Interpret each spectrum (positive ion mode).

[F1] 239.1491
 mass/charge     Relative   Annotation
     89.0598          100    C4H9O2+
    133.0860           44   C6H13O3+
    239.1456           10
    177.1125            4
    151.0967            3
    195.1230            3
     87.0442            1
    107.0704            1
    221.1277            1
Ion formula C10H23O6+; adduct and structure open. Likely class: Organooxygen compounds. Confidence 1.00. tR 0.7 min.

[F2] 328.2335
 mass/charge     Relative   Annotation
    283.1755          100 C12H27O7+ (C2H7N lost)
     89.0599           86    C4H9O2+
    133.0861           65   C6H13O3+
    311.1207           24
    177.1127           20   C8H17O4+
    293.1078           17
    310.0929           15
     87.0443            9    C4H7O2+
    283.1303            9
    275.0925            9
    310.1300            9
    247.0956            8
    292.0846            8
    266.1028            8
    195.1236            8   C8H19O5+
    282.0972            7
    292.1188            7
    265.1195            6
    264.0858            6
    159.0809            6   C11H11O+
    239.1494            6 C10H23O6+ (C4H11NO lost)
    293.0676            5
    103.0394            5    C4H7O3+
    248.0913            5
    220.0966            5
    311.0776            5
    236.0906            5
    218.0819            5
Ion C14H34NO7+, likely [M+NH4]+ of C14H30O7; structure open. Likely class: Organooxygen compounds. Confidence 0.96. tR 0.7 min.

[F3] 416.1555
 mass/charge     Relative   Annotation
    381.1185          100 C18H21O9+ (H2O + NH3 lost)
    363.1078           84 C18H19O8+ (2 H2O + NH3 lost)
    317.1024           59 C17H17O6+ (CH9NO4 lost)
    335.1133           56 C17H19O7+ (CH7NO3 lost)
    345.0970           45 C18H17O7+ (H9NO3 lost)
    399.1340           44
    381.0804           39
    335.0762           34 C16H15O8+ (C2H11NO2 lost)
    271.0967           33  C16H15O4+
    289.1073           31  C16H17O5+
    353.1245           29 C17H21O8+ (CH5NO2 lost)
    363.0704           26
    299.0916           25  C17H15O5+
    353.0871           22 C16H17O9+ (C2H9NO lost)
    399.0902           20
    321.0974           19 C16H17O7+ (C2H9NO3 lost)
    275.0919           19  C15H15O5+
    307.1181           19  C16H19O6+
    345.1346           18
    243.1019           18  C15H15O3+
    229.0864           18
    245.1178           17  C15H17O3+
    289.0713           17  C15H13O6+
    303.0866           17  C16H15O6+
    247.0964           17  C14H15O4+
    317.1389           16
    273.1122           16  C16H17O4+
    317.0654           16 C16H13O7+ (C2H13NO3 lost)
Ion C18H26NO10+, likely [M+NH4]+ of C18H22O10; structure open. Confidence 0.99. tR 0.7 min.

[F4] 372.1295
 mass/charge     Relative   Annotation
    337.0927          100 C16H17O8+ (H2O + NH3 lost)
    355.1012           77
    291.0868           49 C15H15O6+ (CH7NO3 lost)
    309.0990           48
    319.0811           48 C16H15O7+ (2 H2O + NH3 lost)
     91.0575           38
    337.1293           36
    319.1182           34
    273.1116           33
    245.0808           32  C14H13O4+
    286.0100           31
    356.0708           31
    273.0778           28
    263.0918           26  C14H15O5+
    355.1406           25
    354.1166           22
     85.0287           20    C4H5O2+
    111.0441           18    C6H7O2+
    201.0908           18  C13H13O2+
    217.0854           18  C13H13O3+
    301.1066           18
    285.0098           17
     89.0599           17    C4H9O2+
    247.0970           16  C14H15O4+
    291.1229           16
    229.0863           16  C14H13O3+
    336.1092           16 C16H18NO7+ (2 H2O lost)
    245.1170           15  C15H17O3+
Ion formula C16H22NO9+; adduct and structure open. Confidence 1.00. tR 0.8 min.

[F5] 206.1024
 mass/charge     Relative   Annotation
    170.0812          100 C8H12NO3+ (2 H2O lost)
    128.0706           97 C6H10NO2+ (C2H6O3 lost)
    111.0441           67 C6H7O2+ (C2H9NO3 lost)
    126.0550           46 C6H8NO2+ (C2H8O3 lost)
    188.0919           37 C8H14NO4+ (H2O lost)
     84.0446           34    C4H6NO+
     83.0493           28     C5H7O+
    110.0601           23 C6H8NO+ (C2H8O4 lost)
     85.0286           22    C4H5O2+
    146.0812           17 C6H12NO3+ (C2H4O2 lost)
    114.0550           13 C5H8NO2+ (C3H8O3 lost)
     98.0601           13    C5H8NO+
    174.1129           11
    156.0654           11 C7H10NO3+ (CH6O2 lost)
     97.0285           10    C5H5O2+
    129.0546           10 C6H9O3+ (C2H7NO2 lost)
    152.0708           10 C8H10NO2+ (3 H2O lost)
    128.9507            9
     82.0652            9     C5H8N+
     86.0601            9    C4H8NO+
    112.0758            7 C6H10NO+ (C2H6O4 lost)
    206.1005            6  precursor
    100.0755            6   C5H10NO+
     88.0760            6   C4H10NO+
    113.0596            6 C6H9O2+ (C2H7NO3 lost)
     96.0444            5    C5H6NO+
    142.0864            5 C7H12NO2+ (CH2O2 + H2O lost)
    174.0761            5 C7H12NO4+ (CH4O lost)
Ion C8H16NO5+, likely [M+H]+ of C8H15NO5; structure open. Confidence 0.95. tR 0.8 min.

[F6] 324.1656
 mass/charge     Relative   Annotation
    324.1657          100  precursor
    306.1554           64 C13H24NO7+ (H2O lost)
    130.0864           45  C6H12NO2+
    292.1393           43 C12H22NO7+ (CH4O lost)
    160.0970           26  C7H14NO3+
     87.0442           20    C4H7O2+
    146.0811           19  C6H12NO3+
     98.0602           18    C5H8NO+
    144.1022           17  C7H14NO2+
    274.1283           16 C12H20NO6+ (CH6O2 lost)
     88.0758           15   C4H10NO+
    288.1445           12 C13H22NO6+ (2 H2O lost)
    116.0708           10  C5H10NO2+
     85.0287           10    C4H5O2+
     99.0442            9    C5H7O2+
     95.0492            9     C6H7O+
     84.0446            9    C4H6NO+
     97.0286            8    C5H5O2+
    111.0442            8    C6H7O2+
    181.0495            8
    112.0758            8   C6H10NO+
    125.0600            8    C7H9O2+
    121.0287            8    C7H5O2+
     83.0493            8     C5H7O+
    137.0598            7    C8H9O2+
    126.0554            7   C6H8NO2+
    128.0704            7  C6H10NO2+
    113.0597            7    C6H9O2+
The ion is best explained as C13H26NO8+. tR 0.9 min.

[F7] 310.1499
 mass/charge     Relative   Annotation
    292.1400          100 C12H22NO7+ (H2O lost)
    130.0863           47  C6H12NO2+
    116.0707           43  C5H10NO2+
    293.1136           42
    165.0545           41    C9H9O3+
    278.1233           40 C11H20NO7+ (CH4O lost)
    174.1488           38  C9H20NO2+
     87.0443           32    C4H7O2+
    260.1137           26 C11H18NO6+ (CH6O2 lost)
    274.1285           25 C12H20NO6+ (2 H2O lost)
     97.0287           24    C5H5O2+
    111.0442           23    C6H7O2+
    146.0813           23  C6H12NO3+
     85.0286           22    C4H5O2+
     99.0443           18    C5H7O2+
    127.0389           18    C6H7O3+
    131.0705           18   C6H11O3+
    169.0496           18    C8H9O4+
    137.0599           18    C8H9O2+
    125.0234           18    C6H5O3+
     98.0602           17    C5H8NO+
     84.0445           16    C4H6NO+
    123.0443           15    C7H7O2+
    242.1036           14
     83.0495           14     C5H7O+
     95.0493           14     C6H7O+
    139.0390           14    C7H7O3+
    155.0341           13    C7H7O4+
Tentative composition C12H24NO8+. Confidence 0.90. tR 0.9 min.

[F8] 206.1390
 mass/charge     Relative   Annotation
    206.1384          100  precursor
    174.1126           96 C8H16NO3+ (CH4O lost)
    113.0597           84 C6H9O2+ (C3H11NO2 lost)
    126.0550           79 C6H8NO2+ (C3H12O2 lost)
    128.0706           64 C6H10NO2+ (C3H10O2 lost)
     88.0758           59   C4H10NO+
     98.0601           58    C5H8NO+
    112.0757           53 C6H10NO+ (C3H10O3 lost)
    111.0441           53 C6H7O2+ (C3H13NO2 lost)
    114.0551           51
     84.0446           50    C4H6NO+
    170.0813           47
    156.0657           46
     97.0285           39    C5H5O2+
    188.0916           34
    132.1019           30 C6H14NO2+ (C3H6O2 lost)
    142.0864           28 C7H12NO2+ (C2H8O2 lost)
    116.0707           26 C5H10NO2+ (C4H10O2 lost)
    174.0767           26
     96.0444           24    C5H6NO+
     85.0649           23     C5H9O+
    188.1280           22 C9H18NO3+ (H2O lost)
    100.0758           21   C5H10NO+
    146.0812           21 C6H12NO3+ (C3H8O lost)
     99.0441           21    C5H7O2+
     83.0493           20     C5H7O+
     86.0601           20    C4H8NO+
     85.0286           20    C4H5O2+
Ion formula C9H20NO4+; adduct and structure open. Confidence 1.00. tR 0.9 min.

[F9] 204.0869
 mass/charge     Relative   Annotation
    126.0551          100 C6H8NO2+ (C2H6O3 lost)
     84.0446           58    C4H6NO+
    138.0551           26 C7H8NO2+ (CH6O3 lost)
    144.0657           20 C6H10NO3+ (C2H4O2 lost)
    204.0862           15  precursor
     98.0602            9    C5H8NO+
     83.0494            7     C5H7O+
    186.0768            7 C8H12NO4+ (H2O lost)
    162.0763            7 C6H12NO4+ (C2H2O lost)
    154.0500            7 C7H8NO3+ (CH6O2 lost)
    172.0605            6 C7H10NO4+ (CH4O lost)
    168.0651            5 C8H10NO3+ (2 H2O lost)
     99.0441            5    C5H7O2+
    111.0441            5 C6H7O2+ (C2H7NO3 lost)
    186.1126            5
     85.0286            4    C4H5O2+
    187.0862            4
    113.0234            4 C5H5O3+ (C3H9NO2 lost)
    114.0550            4 C5H8NO2+ (C3H6O3 lost)
    104.0344            4
     96.0445            3
     97.0285            3
    127.0390            3
    126.0913            3
    142.0501            3
    125.0598            3
    116.0706            3
    168.1017            3
Ion formula C8H14NO5+; adduct and structure open. May be an in-source fragment. Confidence 1.00. tR 0.9 min.

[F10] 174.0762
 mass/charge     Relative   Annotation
    126.0551          100 C6H8NO2+ (CH4O2 lost)
     84.0446           70 C4H6NO+ (C3H6O3 lost)
    132.0657           66 C5H10NO3+ (C2H2O lost)
    128.0707           53 C6H10NO2+ (CH2O2 lost)
    114.0552           46 C5H8NO2+ (C2H4O2 lost)
    156.0656           29 C7H10NO3+ (H2O lost)
    174.0769           26  precursor
     86.0602           22 C4H8NO+ (C3H4O3 lost)
    100.0394           22 C4H6NO2+ (C3H6O2 lost)
    142.0500           20 C6H8NO3+ (CH4O lost)
     98.0602           19 C5H8NO+ (C2H4O3 lost)
     96.0445           14 C5H6NO+ (C2H6O3 lost)
     97.0286           14 C5H5O2+ (C2H7NO2 lost)
    111.0441           10 C6H7O2+ (CH5NO2 lost)
     88.0757           10 C4H10NO+ (C3H2O3 lost)
     83.0494           10 C5H7O+ (C2H5NO3 lost)
    112.0758            8 C6H10NO+ (CH2O3 lost)
    110.0602            8 C6H8NO+ (CH2O2 + H2O lost)
    142.0863            8
     84.0810            7 C5H10N+ (C2H2O4 lost)
    116.0708            6 C5H10NO2+ (C2H2O2 lost)
     99.0443            6 C5H7O2+ (C2H5NO2 lost)
    139.0392            6 C7H7O3+ (H2O + NH3 lost)
    101.0597            5 C5H9O2+ (C2H3NO2 lost)
    100.0758            5 C5H10NO+ (C2H2O3 lost)
     85.0287            5 C4H5O2+ (C3H7NO2 lost)
    156.1389            4
    156.1023            4
Ion formula C7H12NO4+; adduct and structure open. Confidence 1.00. tR 0.9 min.

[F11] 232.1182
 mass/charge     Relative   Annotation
    214.1071          100 C10H16NO4+ (H2O lost)
    232.1157           85  precursor
     95.0493           83     C6H7O+
    155.0706           67 C8H11O3+ (C2H7NO2 lost)
    140.0707           55 C7H10NO2+ (C3H8O3 lost)
     84.0445           45    C4H6NO+
    154.0866           42 C8H12NO2+ (C2H6O3 lost)
    111.0442           38    C6H7O2+
    126.0552           36   C6H8NO2+
    125.0599           36    C7H9O2+
    128.0706           35  C6H10NO2+
    137.0599           35 C8H9O2+ (C2H9NO3 lost)
    182.0810           34 C9H12NO3+ (CH6O2 lost)
    172.0972           34 C8H14NO3+ (C2H4O2 lost)
     98.0602           30    C5H8NO+
    214.0497           28
    110.0603           26    C6H8NO+
    152.0704           25 C8H10NO2+ (C2H8O3 lost)
     83.0494           24     C5H7O+
    196.0968           22 C10H14NO3+ (2 H2O lost)
    170.0809           22 C8H12NO3+ (C2H6O2 lost)
    138.0553           21 C7H8NO2+ (C3H10O3 lost)
    112.0760           21   C6H10NO+
    200.0916           21 C9H14NO4+ (CH4O lost)
     97.0650           17     C6H9O+
     85.0287           17    C4H5O2+
    136.0760           16 C8H10NO+ (C2H8O4 lost)
    141.0546           16 C7H9O3+ (C3H9NO2 lost)
Ion formula C10H18NO5+; adduct and structure open. Confidence 1.00. tR 1.0 min.

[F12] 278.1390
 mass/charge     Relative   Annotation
    278.1397          100  precursor
    260.1287            3 C15H18NO3+ (H2O lost)
    260.0932            2
    261.1246            2
    232.1343            2 C14H18NO2+ (CH2O2 lost)
    218.1184            2 C13H16NO2+ (C2H4O2 lost)
    232.0976            2 C13H14NO3+ (C2H6O lost)
    168.0658            1  C8H10NO3+
    111.0443            1    C6H7O2+
    124.0759            1   C7H10NO+
    126.0550            1   C6H8NO2+
    214.1225            1 C14H16NO+ (CH2O2 + H2O lost)
    234.1124            1 C13H16NO3+ (C2H4O lost)
     99.0443            1    C5H7O2+
    246.1348            1
    139.0755            1   C8H11O2+
     83.0493            1     C5H7O+
    110.0600            1    C6H8NO+
    178.0865            1 C10H12NO2+
    216.1024            1 C13H14NO2+ (C2H6O2 lost)
    214.0863            1 C13H12NO2+ (C2H8O2 lost)
    141.0547            1    C7H9O3+
    163.0756            1  C10H11O2+
     98.0601            1    C5H8NO+
    250.1071            1 C13H16NO4+ (C2H4 lost)
    261.0894            1
    156.1019            1  C8H14NO2+
    233.1290            1
Ion formula C15H20NO4+; adduct and structure open. Confidence 0.99. tR 1.0 min.

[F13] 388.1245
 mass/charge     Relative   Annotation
    353.0876          100 C16H17O9+ (H2O + NH3 lost)
    355.0704           77
    335.0763           64 C16H15O8+ (2 H2O + NH3 lost)
    307.0816           58 C15H15O7+ (CH7NO3 lost)
    371.0943           58
    335.1132           52
    285.0094           50
    353.1248           45
    289.0712           41 C15H13O6+ (CH9NO4 lost)
    325.0931           37 C15H17O8+ (CH5NO2 lost)
     91.0577           36
    307.1179           35
    289.1075           34
     89.0598           33    C4H9O2+
    261.0764           29  C14H13O5+
    261.1119           27  C15H17O4+
    317.1029           24
    279.0872           24  C14H15O6+
    233.0812           22  C13H13O4+
    317.0656           20 C16H13O7+ (H9NO3 lost)
    217.0864           20  C13H13O3+
    243.1019           20  C15H15O3+
    201.0912           19  C13H13O2+
    247.0969           18  C14H15O4+
    133.0861           17   C6H13O3+
    127.0391           17    C6H7O3+
    245.0811           16  C14H13O4+
    271.0977           15
Ion C16H22NO10+, likely [M+NH4]+ of C16H18O10; structure open. Confidence 0.98. tR 1.0 min.

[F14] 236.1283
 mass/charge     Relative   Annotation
    236.1282          100  precursor
    218.1180            6 C13H16NO2+ (H2O lost)
    201.0759            4
    111.0441            3    C6H7O2+
    126.0551            3   C6H8NO2+
    176.1069            3 C11H14NO+ (C2H4O2 lost)
    218.0797            3
     95.0492            2     C6H7O+
    190.1215            2
    190.0853            2
    168.0658            2 C8H10NO3+ (C5H8 lost)
    192.1012            2 C11H14NO2+ (C2H4O lost)
    141.0547            2 C7H9O3+ (C6H9N lost)
    186.0769            2
     98.0598            2    C5H8NO+
    128.0706            1  C6H10NO2+
    176.0707            1 C10H10NO2+ (C3H8O lost)
     84.0444            1    C4H6NO+
    174.1284            1 C12H16N+ (CH2O3 lost)
    162.0914            1 C10H12NO+ (C3H6O2 lost)
    204.0862            1
    110.0600            1    C6H8NO+
     97.0284            1    C5H5O2+
     83.0493            1     C5H7O+
    191.0817            1
    158.0812            1 C7H12NO3+ (C6H6 lost)
    218.1542            1
    200.1074            1 C13H14NO+ (2 H2O lost)
Ion formula C13H18NO3+; adduct and structure open. Confidence 1.00. tR 1.0 min.

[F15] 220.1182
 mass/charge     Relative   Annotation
    126.0551          100 C6H8NO2+ (C3H10O3 lost)
    128.0707           84 C6H10NO2+ (C3H8O3 lost)
    170.0814           68 C8H12NO3+ (CH6O2 lost)
     84.0446           66    C4H6NO+
    111.0442           62    C6H7O2+
    188.0920           54 C8H14NO4+ (CH4O lost)
     83.0494           39     C5H7O+
     85.0286           37    C4H5O2+
    110.0602           31    C6H8NO+
    152.0708           20 C8H10NO2+ (CH8O3 lost)
    146.0812           19 C6H12NO3+ (C3H6O2 lost)
    205.1591           16
    129.0548           16 C6H9O3+ (C3H9NO2 lost)
    188.1281           16
    202.1069           15 C9H16NO4+ (H2O lost)
     86.0602           12    C4H8NO+
    202.1233           10
    160.0970           10 C7H14NO3+ (C2H4O2 lost)
    142.0865           10 C7H12NO2+ (C2H6O3 lost)
    114.0552            9   C5H8NO2+
    100.0757            9   C5H10NO+
     98.0602            9    C5H8NO+
    112.0759            9   C6H10NO+
     99.0441            9    C5H7O2+
    125.0597            8 C7H9O2+ (C2H9NO3 lost)
     82.0653            8     C5H8N+
     88.0759            7   C4H10NO+
    143.0704            7 C7H11O3+ (C2H7NO2 lost)
Ion C9H18NO5+, likely [M+H]+ of C9H17NO5; structure open. Likely class: Organooxygen compounds. Confidence 0.98. tR 1.1 min.

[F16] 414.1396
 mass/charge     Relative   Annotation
    379.1026          100 C18H19O9+ (H2O + NH3 lost)
    397.1166           68
    361.0927           54 C18H17O8+ (2 H2O + NH3 lost)
    333.0983           41 C17H17O7+ (CH7NO3 lost)
    351.1123           40
    315.0874           35 C17H15O6+ (CH9NO4 lost)
    361.1302           25
    305.1011           25
    315.1236           20
    287.0915           19  C16H15O5+
    271.0971           16  C16H15O4+
    396.0919           16
    369.1291           15
    269.0807           15  C16H13O4+
    343.0812           15 C18H15O7+ (H9NO3 lost)
    379.1382           15
    343.1189           15
     99.0441           14    C5H7O2+
    243.1023           13  C15H15O3+
    350.0873           13 C16H16NO8+ (C2H8O2 lost)
    245.0804           12  C14H13O4+
    351.0712           12 C16H15O9+ (C2H9NO lost)
    241.0858           12  C15H13O3+
    297.0786           11
    378.1203           11
    215.1059           11  C14H15O2+
     85.0285           11    C4H5O2+
    125.0601           10    C7H9O2+
Ion C18H24NO10+, likely [M+NH4]+ of C18H20O10; structure open. Confidence 0.97. tR 1.1 min.

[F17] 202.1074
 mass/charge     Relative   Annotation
     99.0441          100    C5H7O2+
    202.1069           98  precursor
     83.0494           76     C5H7O+
    125.0598           71 C7H9O2+ (C2H7NO2 lost)
    142.0863           68 C7H12NO2+ (C2H4O2 lost)
    128.0707           58 C6H10NO2+ (C3H6O2 lost)
     86.0602           52    C4H8NO+
    110.0601           48 C6H8NO+ (C3H8O3 lost)
    111.0442           46 C6H7O2+ (C3H9NO2 lost)
    170.0814           40 C8H12NO3+ (CH4O lost)
    124.0759           37 C7H10NO+ (C2H6O3 lost)
    100.0758           36   C5H10NO+
     98.0602           30    C5H8NO+
    160.0973           30 C7H14NO3+ (C2H2O lost)
     84.0445           29    C4H6NO+
    140.0704           29 C7H10NO2+ (C2H6O2 lost)
    142.0499           29 C6H8NO3+ (C3H8O lost)
    152.0705           27 C8H10NO2+ (CH6O2 lost)
     97.0648           26     C6H9O+
    143.0705           24 C7H11O3+ (C2H5NO lost)
    184.0970           24 C9H14NO3+ (H2O lost)
    142.1226           20
    126.0552           19 C6H8NO2+ (C3H8O2 lost)
     96.0445           18    C5H6NO+
    166.0864           16 C9H12NO2+ (2 H2O lost)
    111.0554           14
    142.1591           13
    112.0757           13 C6H10NO+ (C3H6O3 lost)
Ion formula C9H16NO4+; adduct and structure open. Confidence 1.00. tR 1.3 min.

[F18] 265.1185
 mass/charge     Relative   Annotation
    265.1199          100  precursor
    247.1080           31 C13H15N2O3+ (H2O lost)
    188.0918           22 C8H14NO4+ (C5H3N lost)
    126.0551           18   C6H8NO2+
    170.0813           10 C8H12NO3+ (C5H5NO lost)
     84.0447            4    C4H6NO+
    128.0708            4  C6H10NO2+
    219.1138            4 C12H15N2O2+ (CH2O2 lost)
    111.0441            3    C6H7O2+
    221.1275            3
    202.1075            3
    204.1033            3
     83.0494            3     C5H7O+
    203.1183            2 C12H15N2O+ (CH2O3 lost)
    202.0867            2 C12H12NO2+ (CH5NO2 lost)
    247.1447            2
    220.0978            2 C12H14NO3+ (CH3NO lost)
    229.0976            2 C13H13N2O2+ (2 H2O lost)
    110.0601            2    C6H8NO+
    248.0924            2 C13H14NO4+ (NH3 lost)
    247.0693            2
    205.0980            2 C11H13N2O2+ (C2H4O2 lost)
    230.0809            2 C13H12NO3+ (H2O + NH3 lost)
     85.0286            1    C4H5O2+
    152.0700            1  C8H10NO2+
    237.1230            1 C12H17N2O3+ (CO lost)
    220.1174            1
    248.1294            1
Ion formula C13H17N2O4+; adduct and structure open. Confidence 0.99. tR 1.3 min.

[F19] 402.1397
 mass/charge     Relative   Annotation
    367.1031          100 C17H19O9+ (H2O + NH3 lost)
    349.0922           65 C17H17O8+ (2 H2O + NH3 lost)
    321.0971           60 C16H17O7+ (CH7NO3 lost)
    385.1140           48 C17H21O10+ (NH3 lost)
    303.0862           46 C16H15O6+ (CH9NO4 lost)
    275.0921           32  C15H15O5+
    331.0807           28 C17H15O7+ (H9NO3 lost)
    339.1107           28
    349.1290           26
    331.1176           25
    257.0804           23  C15H13O4+
    303.1225           22
    367.0648           22
    239.1486           21
     89.0597           20    C4H9O2+
    339.0708           20 C15H15O9+ (C2H9NO lost)
    231.1023           20  C14H15O3+
    285.0761           19  C16H13O5+
    229.0861           19  C14H13O3+
    259.0960           19  C15H15O4+
    349.0556           18
    261.0759           17  C14H13O5+
    307.0809           17 C15H15O7+ (C2H9NO3 lost)
    321.0612           17 C15H13O8+ (C2H11NO2 lost)
    285.1116           16
    293.1025           16  C15H17O6+
    367.1406           16
    247.0962           15  C14H15O4+
Ion C17H24NO10+, likely [M+NH4]+ of C17H20O10; structure open. Confidence 0.98. tR 1.3 min.

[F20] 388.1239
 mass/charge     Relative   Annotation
    353.0878          100 C16H17O9+ (H2O + NH3 lost)
    355.0705           78
    371.0946           64
    285.0106           63
    335.0758           58 C16H15O8+ (2 H2O + NH3 lost)
    307.0814           56 C15H15O7+ (CH7NO3 lost)
     91.0575           54
    335.1134           50
    353.1237           47
    325.0930           46 C15H17O8+ (CH5NO2 lost)
    289.1074           36
    317.1026           33
    307.1178           29
    261.0760           28  C14H13O5+
    289.0716           27 C15H13O6+ (CH9NO4 lost)
    279.0868           24  C14H15O6+
    317.0658           20 C16H13O7+ (H9NO3 lost)
    271.0965           19
    217.0864           19  C13H13O3+
    275.0920           18  C15H15O5+
    261.1126           17  C15H17O4+
    371.1367           17
    233.0811           17  C13H13O4+
    245.0820           16  C14H13O4+
    189.0914           16  C12H13O2+
    268.9798           15
     89.0597           15    C4H9O2+
    201.0913           14  C13H13O2+
Ion C16H22NO10+, likely [M+NH4]+ of C16H18O10; structure open. Confidence 0.99. tR 1.4 min.

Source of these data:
Source given for the study: Ocean Environmental Samples
Acquired on: Q Exactive
Sample metadata: method: Q Exactive
Title: 220420 EcoHABMBARI0421 EnvMetabOrbi
MassIVE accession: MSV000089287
